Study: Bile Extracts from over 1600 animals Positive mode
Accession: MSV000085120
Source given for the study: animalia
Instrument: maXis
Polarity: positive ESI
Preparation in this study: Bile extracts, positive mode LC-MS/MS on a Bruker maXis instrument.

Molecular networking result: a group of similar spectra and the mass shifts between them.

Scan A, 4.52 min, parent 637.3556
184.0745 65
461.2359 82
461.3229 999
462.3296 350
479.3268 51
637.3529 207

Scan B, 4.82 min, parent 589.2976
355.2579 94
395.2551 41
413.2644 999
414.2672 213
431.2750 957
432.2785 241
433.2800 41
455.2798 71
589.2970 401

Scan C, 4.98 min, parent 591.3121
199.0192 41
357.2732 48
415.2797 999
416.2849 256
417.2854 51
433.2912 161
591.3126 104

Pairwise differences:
C = B +H2 (2.0145)
A = C +C2H6O (46.0435)

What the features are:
C: C30H48O10, [M+Na]+, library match (level 2). SMILES CC(CCC(=O)O)C1CCC2C3CCC4CC(OC5OC(C(=O)O)C(O)C(O)C5O)CCC4(C)C3CC(O)C12C A positional isomer or stereoisomer could give the same spectrum.
B: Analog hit: a known compound | CC(CCC(=O)O)C1CCC2C3CCC4CC(OC5OC(C(=O)O)C(O)C(O)C5O)CCC4(C)C3CC(O)C12C | [M+Na]+ | delta -2.0157 | -H2. Ion C30H46NaO10+, neutral C30H46O10. The formula is firmer than the structure.
A: Level 3: related to the [M+Na]+ ion of Cholic acid glucuronide, CC(CCC(=O)O)C1CCC2C3C(O)CC4CC(OC5OC(C(=O)O)C(O)C(O)C5O)CCC4(C)C3CC(O)C12C, with +C2H6 (+30.0470 Da). That gives C32H54O11 ([M+Na]+). The link is tentative.
